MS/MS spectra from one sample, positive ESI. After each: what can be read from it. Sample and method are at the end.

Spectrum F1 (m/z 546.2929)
84.0794; 371
86.0955; 659 <C5H12N+>
110.0710; 441 <C5H8N3+>
116.0701; 2292 <C5H10NO2+>
119.0491; 278
120.0800; 410 <C8H10N+>
129.1026; 464 <C6H13N2O+>
136.0746; 4416 <C8H10NO+>
137.0785; 325
143.1179; 1180 <C7H15N2O+>
171.1107; 698
183.1491; 1085 <C10H19N2O+>
195.1146; 265
211.1445; 694 <C11H19N2O2+>
215.1381; 917 <C10H19N2O3+>
227.1041; 287
233.1293; 4707 <C13H17N2O2+>
234.1308; 821
261.1234; 8940 <C14H17N2O3+>
262.1279; 1444
263.1353; 288
268.1667; 1518
269.1652; 288
279.1344; 1256
280.1378; 267
286.1768; 4008
287.1793; 497
311.1401; 329
376.1876; 9999
377.1899; 2368
385.2427; 271
403.2377; 472 <C26H31N2O2+>
427.2561; 271
431.2308; 848
463.2608; 351
546.2969; 400 <C27H40N5O7+ (precursor)>
Assignment: Ion C27H40N5O7+, likely [M+H]+ of C27H39N5O7; structure open. Likely class: Polypeptides. (p = 0.98). It comes off at 147 s.
Ranked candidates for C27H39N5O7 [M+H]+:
- CC(N)C(=O)NC(C(=O)N1CCCC1C(=O)NC(Cc1ccc(O)cc1)C(=O)N1CCCC1C(=O)O)C(C)C 9%
- CCC(C)C(NC(=O)CN)C(=O)N1CCCC1C(=O)NC(Cc1ccc(O)cc1)C(=O)N1CCCC1C(=O)O (in silico) 3%
- none of these 88%

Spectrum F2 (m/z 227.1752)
86.0953; 8236 <C5H12N+>
87.1012; 777
98.0946; 466 <C6H12N+>
112.1143; 484
114.0896; 1261 <C6H12NO+>
115.0922; 501
126.0889; 484
139.0985; 345
141.1034; 363 <C7H13N2O+ (C5H10O lost)>
143.1163; 311
153.1391; 242
154.1600; 2090 <C10H20N+ (C2H3NO2 lost)>
155.1525; 190
181.0718; 276
181.0981; 345
181.1283; 259
182.1193; 397
182.1535; 950 <C11H20NO+ (CH3NO lost)>
183.0921; 587
183.1548; 535
199.1808; 1209 <C11H23N2O+ (CO lost)>
200.1823; 311
227.1746; 9999 <C12H23N2O2+ (precursor)>
Assignment: Ion C12H23N2O2+, likely [M+H]+ of C12H22N2O2; structure open. Likely class: Carboxylic acids and derivatives. (p = 0.96). It comes off at 169 s.
Ranked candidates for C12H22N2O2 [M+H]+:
- Cyclo(L-leucyl-leucyl), CC(C)CC1NC(=O)C(CC(C)C)NC1=O 51%
- Cyclo-(Leu-Ile), CCC(C)C1N=C(O)C(CC(C)C)N=C1O 4%
- none of these 45%

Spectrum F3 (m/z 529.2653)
86.0945; 205
130.0644; 3398 <C9H8N+>
131.0675; 531
134.0944; 205
158.0586; 321
176.0713; 227
183.1528; 239
209.1043; 258
227.1179; 7060 <C14H15N2O+>
228.1207; 828
229.1544; 3017 <C11H21N2O3+>
230.1545; 355
255.1126; 9999 <C15H15N2O2+>
256.1149; 1543
283.1075; 4814 <C16H15N2O3+>
284.1106; 889
380.1631; 1135
416.2239; 208
Assignment: Composition C27H37N4O7+; not identified further. Another ion of the same compound would help confirm this. (p = 0.93). It comes off at 181 s.

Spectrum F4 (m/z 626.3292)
86.0960; 328
116.0694; 1438 <C5H10NO2+>
160.0502; 1586 <C8H6N3O+>
161.0559; 254
178.0606; 6450 <C8H8N3O2+>
179.0621; 532
183.1483; 3835 <C10H19N2O+>
184.1492; 377
188.0454; 1289 <C9H6N3O2+>
189.0466; 334
206.0560; 5639 <C9H8N3O3+>
207.0607; 515
211.1436; 5678 <C11H19N2O2+>
212.1464; 601
229.1540; 742 <C11H21N2O3+>
255.1208; 318
273.1344; 9999
274.1376; 1522
301.1299; 5048
302.1316; 696
326.2076; 6957
327.2097; 1250
398.1812; 6000
399.1861; 1293
483.2756; 346
511.2671; 1164
512.2709; 452
623.0349; 340
Assignment: Ion C31H44N7O7+, likely [M+H]+ of C31H43N7O7; structure open. Likely class: Carboxylic acids and derivatives. (p = 0.96). It comes off at 188 s.

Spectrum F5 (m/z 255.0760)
127.0491; 350
138.0530; 381
141.0314; 318
154.0645; 1462 <C11H8N+>
155.0789; 334
156.0570; 286
168.0355; 366
169.0614; 509
173.0365; 350
179.0713; 445
179.0996; 381
181.0743; 7011 <C12H9N2+ (C2H2O3 lost)>
182.0767; 1240
183.1116; 318
204.0229; 413
209.0343; 509
209.0706; 1876 <C13H9N2O+ (CH2O2 lost)>
211.1504; 318
211.1755; 318
213.0683; 477
225.0885; 397
227.0354; 540
227.0818; 9999 <C13H11N2O2+ (CO lost)>
228.0832; 1224
234.7527; 413
237.0689; 1017
245.0891; 509
255.0761; 7821 <C14H11N2O3+ (precursor)>
Assignment: Ion C14H11N2O3+, likely [M+H]+ of C14H10N2O3; structure open. (p = 0.96). It comes off at 190 s.
Ranked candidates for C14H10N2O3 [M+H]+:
- 9H-Pyrido(3,4-b)indole-3-carboxylic acid, 1-acetyl-, CC(=O)c1nc(C(=O)O)cc2c1[nH]c1ccccc12 15%
- O=C(O)c1cc2c([nH]c3ccccc32)c(C=CO)n1 (in silico) 10%
- none of these 75%

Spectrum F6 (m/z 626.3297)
86.0958; 209
116.0703; 1760 <C5H10NO2+>
160.0490; 1290
178.0284; 253
178.0608; 3696 <C8H8N3O2+>
183.1483; 3640 <C10H19N2O+>
184.1505; 458
188.0471; 1213
193.0611; 253
194.0990; 265
206.0547; 4733 <C9H8N3O3+>
207.0564; 349
211.1425; 4897 <C11H19N2O2+>
212.1465; 888
229.1545; 2044 <C11H21N2O3+>
230.1547; 253
255.1233; 297
273.1336; 9999
274.1363; 1362
275.1383; 277
282.1420; 321
283.1336; 386
301.1302; 4326
302.1263; 703
326.2084; 7260
327.2083; 1153
370.1753; 418 <C20H24N3O4+>
398.1809; 4990
399.1848; 1149
483.2716; 695
484.2756; 209
511.2643; 1193
562.0220; 241
623.0239; 1084
624.0284; 293
626.3267; 382 <C31H44N7O7+ (precursor)>
Assignment: Ion C31H44N7O7+, likely [M+H]+ of C31H43N7O7; structure open. Likely class: Carboxylic acids and derivatives. (p = 0.96). It comes off at 190 s.

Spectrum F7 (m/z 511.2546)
130.0635; 2124 <C9H8N+>
158.0609; 219
227.1166; 4301 <C14H15N2O+>
228.1187; 500
229.1541; 1988 <C11H21N2O3+>
230.1573; 297
255.1120; 9999 <C15H15N2O2+>
256.1163; 1466
283.1076; 3903 <C16H15N2O3+>
284.1097; 756
380.1610; 627
Assignment: Ion C27H35N4O6+, likely [M+H]+ of C27H34N4O6; structure open. (p = 0.96). It comes off at 181 s.

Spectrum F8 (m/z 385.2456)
86.0954; 652 <C5H12N+>
127.0860; 1116 <C6H11N2O+>
155.0813; 1238 <C7H11N2O2+>
169.1338; 389
171.1122; 340
215.1393; 9999 <C10H19N2O3+>
216.1425; 1062
268.1663; 453 <C13H22N3O3+>
272.1612; 4370
273.1642; 497
339.2404; 306
385.2455; 951 <C18H33N4O5+ (precursor)>
Assignment: Ion C18H33N4O5+, likely [M+H]+ of C18H32N4O5; structure open. Likely class: Polypeptides. (p = 0.99). It comes off at 142 s.
Ranked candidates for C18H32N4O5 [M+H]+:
- CCC(C)C(N)C(=O)NCC(=O)N1CCCC1C(=O)NC(C(=O)O)C(C)C (in silico) 11%
- CC(C)CC(N)C(=O)NCC(=O)N1CCCC1C(=O)NC(C(=O)O)C(C)C (in silico) 11%
- none of these 78%

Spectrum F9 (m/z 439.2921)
86.0954; 3435 <C5H12N+>
87.0990; 208
98.0588; 517 <C5H8NO+>
116.0697; 2115 <C5H10NO2+>
126.0536; 336
183.1490; 5244 <C10H19N2O+>
184.1519; 582
211.1443; 9999 <C11H19N2O2+>
212.1470; 1061
229.1549; 3440 <C11H21N2O3+>
230.1582; 383
296.2329; 424 <C16H30N3O2+>
324.2284; 5004 <C17H30N3O3+>
325.2312; 796
326.2089; 3476
327.2104; 458
439.2923; 6284 <C22H39N4O5+ (precursor)>
Assignment: Ion C22H39N4O5+, likely [M+H]+ of C22H38N4O5; structure open. Likely class: Polypeptides. (p = 0.99). It comes off at 156 s.
Ranked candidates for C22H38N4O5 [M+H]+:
- CC(C)CC(N)C(=O)N1CCCC1C(=O)NC(CC(C)C)C(=O)N1CCCC1C(=O)O (in silico) 7%
- CCC(C)C(N)C(=O)N1CCCC1C(=O)NC(CC(C)C)C(=O)N1CCCC1C(=O)O (in silico) 4%
- CCC(C)C(NC(=O)C1CCCN1C(=O)C(N)CC(C)C)C(=O)N1CCCC1C(=O)O (in silico) 3%
- none of these 86%

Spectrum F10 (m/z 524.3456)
86.0955; 1878 <C5H12N+>
110.0713; 354
116.0699; 2800 <C5H10NO2+>
120.0799; 823 <C8H10N+>
136.0750; 948 <C8H10NO+>
169.1329; 7621 <C9H17N2O+>
170.1361; 1020
183.1504; 264
185.1656; 2239 <C10H21N2O+>
186.1672; 304
197.1285; 9999 <C10H17N2O2+>
198.1321; 1049
211.1429; 392
213.1598; 2571 <C11H21N2O2+>
214.1633; 395
215.1395; 1092 <C10H19N2O3+>
217.1340; 806 <C13H17N2O+>
226.1173; 299
229.1511; 570
233.1313; 314
245.1269; 603 <C14H17N2O2+>
261.1226; 369
263.1400; 939
310.2135; 3938 <C16H28N3O3+>
311.2158; 684
312.1922; 9525 <C15H26N3O4+>
313.1944; 1028
326.2057; 431
360.1884; 329
381.2846; 743 <C20H37N4O3+>
392.2369; 316
408.1889; 504
409.2804; 2632 <C21H37N4O4+>
410.2840; 590
425.2751; 446 <C21H37N4O5+ (C5H9NO lost)>
524.3396; 701 <C26H46N5O6+ (precursor)>
Assignment: Ion C26H46N5O6+, likely [M+H]+ of C26H45N5O6; structure open. Likely class: Polypeptides. (p = 0.97). It comes off at 156 s.
Ranked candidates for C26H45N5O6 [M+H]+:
- CC(C)CC(NC(=O)C(N)C(C)C)C(=O)N1CCCC1C(=O)NC(C(=O)N1CCCC1C(=O)O)C(C)C 45%
- CCC(C)C(NC(=O)C(N)C(C)C)C(=O)N1CCCC1C(=O)NC(C(=O)N1CCCC1C(=O)O)C(C)C (in silico) 5%
- none of these 50%

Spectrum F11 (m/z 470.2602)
82.0650; 242
130.0494; 696 <C5H8NO3+>
139.0877; 226
147.0748; 915
151.0904; 242
153.1357; 363
163.1237; 268
171.0909; 271
181.1014; 209
181.1331; 4465 <C10H17N2O+>
182.1342; 248
199.0900; 637
209.1291; 1206 <C11H17N2O2+>
210.1309; 275
227.0827; 647
244.1291; 9999 <C10H18N3O4+>
245.1312; 1360
249.0983; 275
452.2516; 405 <C21H34N5O6+ (H2O lost)>
Assignment: Composition C21H36N5O7+; not identified further. Another ion of the same compound would help confirm this. (p = 0.91). It comes off at 126 s.

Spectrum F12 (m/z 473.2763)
120.0792; 424 <C8H10N+>
217.1338; 1443 <C13H17N2O+>
218.1347; 216
229.1547; 9999 <C11H21N2O3+>
230.1584; 1068
245.1284; 1231 <C14H17N2O2+>
376.2222; 732 <C20H30N3O4+ (C5H7NO lost)>
473.2762; 682 <C25H37N4O5+ (precursor)>
Assignment: Ion C25H37N4O5+, likely [M+H]+ of C25H36N4O5; structure open. Likely class: Polypeptides. (p = 1.00). It comes off at 160 s.
Ranked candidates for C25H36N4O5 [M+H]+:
- CCC(C)C(NC(=O)C1CCCN1C(=O)C(Cc1ccccc1)NC(=O)C1CCCN1)C(=O)O (in silico) 19%
- CC(C)CC(NC(=O)C1CCCN1C(=O)C(Cc1ccccc1)NC(=O)C1CCCN1)C(=O)O (in silico) 3%
- none of these 78%

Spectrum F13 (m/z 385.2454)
86.0954; 633 <C5H12N+>
127.0860; 1053 <C6H11N2O+>
155.0811; 1225 <C7H11N2O2+>
169.1334; 342
171.1125; 366
215.1393; 9999 <C10H19N2O3+>
216.1420; 882
268.1658; 478 <C13H22N3O3+>
272.1610; 3750
273.1646; 408
339.2401; 305
385.2454; 1009 <C18H33N4O5+ (precursor)>
Assignment: Ion C18H33N4O5+, likely [M+H]+ of C18H32N4O5; structure open. Likely class: Polypeptides. (p = 0.99). It comes off at 141 s.
Ranked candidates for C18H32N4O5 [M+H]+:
- CCC(C)C(N)C(=O)NCC(=O)N1CCCC1C(=O)NC(C(=O)O)C(C)C (in silico) 11%
- CC(C)CC(N)C(=O)NCC(=O)N1CCCC1C(=O)NC(C(=O)O)C(C)C (in silico) 11%
- none of these 78%

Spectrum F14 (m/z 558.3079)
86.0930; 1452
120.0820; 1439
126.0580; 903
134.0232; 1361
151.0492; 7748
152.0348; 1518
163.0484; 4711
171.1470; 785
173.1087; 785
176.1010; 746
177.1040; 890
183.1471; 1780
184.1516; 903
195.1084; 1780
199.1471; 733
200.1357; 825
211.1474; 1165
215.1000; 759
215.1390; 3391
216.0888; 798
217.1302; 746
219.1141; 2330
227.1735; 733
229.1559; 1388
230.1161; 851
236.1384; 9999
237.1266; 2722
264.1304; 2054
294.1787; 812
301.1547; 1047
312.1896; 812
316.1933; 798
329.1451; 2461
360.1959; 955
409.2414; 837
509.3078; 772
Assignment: Not annotated. It comes off at 178 s.

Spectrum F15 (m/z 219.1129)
91.0526; 303
103.0536; 479 <C8H7+>
113.0365; 518
115.0531; 362
119.0453; 215
120.0798; 9999 <C8H10N+ (C4H5NO2 lost)>
121.0838; 528
131.0483; 410 <C9H7O+ (C3H8N2O lost)>
131.0732; 254
146.0949; 997 <C10H12N+ (C2H3NO2 lost)>
147.0666; 205
159.0885; 303
173.1309; 225
174.0916; 1075 <C11H12NO+ (CH3NO lost)>
174.1371; 352
184.0508; 215
186.1001; 283
191.1170; 2160 <C11H15N2O+ (CO lost)>
192.1258; 274
195.1073; 215
199.7753; 254
219.1143; 5141 <C12H15N2O2+ (precursor)>
Assignment: Composition C12H15N2O2+; not identified further. Likely class: Carboxylic acids and derivatives. (p = 1.00). It comes off at 140 s.
Ranked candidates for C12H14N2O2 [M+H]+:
- Cyclo(L-Phe-Ala), CC1NC(=O)C(Cc2ccccc2)NC1=O 46%
- none of these 54%

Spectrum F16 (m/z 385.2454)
86.0956; 550 <C5H12N+>
127.0858; 893 <C6H11N2O+>
155.0809; 1153 <C7H11N2O2+>
169.1328; 343
171.1124; 368
215.1391; 9999 <C10H19N2O3+>
216.1419; 895
268.1663; 452 <C13H22N3O3+>
272.1609; 3567 <C12H22N3O4+>
273.1639; 438
339.2396; 259
385.2448; 811 <C18H33N4O5+ (precursor)>
Assignment: Ion C18H33N4O5+, likely [M+H]+ of C18H32N4O5; structure open. Likely class: Polypeptides. (p = 0.99). It comes off at 143 s.
Ranked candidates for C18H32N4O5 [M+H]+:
- CCC(C)C(N)C(=O)NCC(=O)N1CCCC1C(=O)NC(C(=O)O)C(C)C (in silico) 11%
- CC(C)CC(N)C(=O)NCC(=O)N1CCCC1C(=O)NC(C(=O)O)C(C)C (in silico) 11%
- none of these 78%

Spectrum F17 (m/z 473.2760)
86.0949; 618 <C5H12N+>
110.0699; 277
116.0711; 560 <C5H10NO2+>
120.0792; 1190 <C8H10N+>
136.0719; 227
183.1490; 320
217.1344; 1566 <C13H17N2O+>
229.1544; 9999 <C11H21N2O3+>
230.1569; 1034
245.1297; 1120
376.2256; 460
473.2782; 630 <C25H37N4O5+ (precursor)>
Assignment: Ion C25H37N4O5+, likely [M+H]+ of C25H36N4O5; structure open. Likely class: Polypeptides. (p = 0.98). It comes off at 164 s.
Ranked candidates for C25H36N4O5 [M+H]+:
- CCC(C)C(NC(=O)C1CCCN1C(=O)C(Cc1ccccc1)NC(=O)C1CCCN1)C(=O)O (in silico) 19%
- CC(C)CC(NC(=O)C1CCCN1C(=O)C(Cc1ccccc1)NC(=O)C1CCCN1)C(=O)O (in silico) 3%
- none of these 78%

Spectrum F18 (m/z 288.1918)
84.0431; 268
86.0955; 9999 <C5H12N+>
87.0988; 475
110.0700; 217
118.0857; 633 <C5H12NO2+>
120.0791; 456 <C8H10N+>
128.1068; 247
129.1019; 1431 <C6H13N2O+>
130.0629; 286
143.1168; 570 <C7H15N2O+>
157.0964; 369
171.1123; 1863 <C8H15N2O2+>
175.1075; 1623 <C7H15N2O3+>
257.0803; 247
288.1910; 568 <C13H26N3O4+ (precursor)>
Assignment: Ion C13H26N3O4+, likely [M+H]+ of C13H25N3O4; structure open. Likely class: Polypeptides. (p = 0.99). It comes off at 133 s.
Ranked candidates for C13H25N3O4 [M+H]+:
- Leu-Gly-Val, CC(C)CC(N)C(=O)NCC(=O)NC(C(=O)O)C(C)C 28%
- Ile-Gly-Val, CCC(C)C(N)C(=O)NCC(=O)NC(C(=O)O)C(C)C 17%
- none of these 55%

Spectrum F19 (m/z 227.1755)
82.0614; 175
86.0961; 6279 <C5H12N+>
87.1016; 231
88.1005; 147
98.0947; 252 <C6H12N+>
114.0419; 140
114.0619; 245
114.0921; 805 <C6H12NO+>
118.0800; 280
126.0891; 189
139.0518; 175
154.1590; 840 <C10H20N+ (C2H3NO2 lost)>
155.1612; 147
181.0968; 483
182.1524; 1833 <C11H20NO+ (CH3NO lost)>
183.0955; 133
183.1552; 490
199.1797; 1595 <C11H23N2O+ (CO lost)>
210.1247; 245
211.1033; 133
214.0661; 168
227.1755; 9999 <C12H23N2O2+ (precursor)>
Assignment: Ion C12H23N2O2+, likely [M+H]+ of C12H22N2O2; structure open. Likely class: Carboxylic acids and derivatives. (p = 0.96). It comes off at 170 s.
Ranked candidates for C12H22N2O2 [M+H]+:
- Cyclo(L-leucyl-leucyl), CC(C)CC1NC(=O)C(CC(C)C)NC1=O 51%
- Cyclo-(Leu-Ile), CCC(C)C1N=C(O)C(CC(C)C)N=C1O 4%
- none of these 45%

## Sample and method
Organism listed for the study: Escherichia coli
Mass spectrometer: maXis 4G
Preparation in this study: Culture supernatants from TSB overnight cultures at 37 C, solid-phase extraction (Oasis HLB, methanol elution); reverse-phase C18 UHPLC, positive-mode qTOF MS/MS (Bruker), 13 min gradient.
This injection: material: culture supernatant; medium: tryptic soy broth; extract: solid-phase extraction, methanol eluate
Study: AMG Bloom Attack
Repository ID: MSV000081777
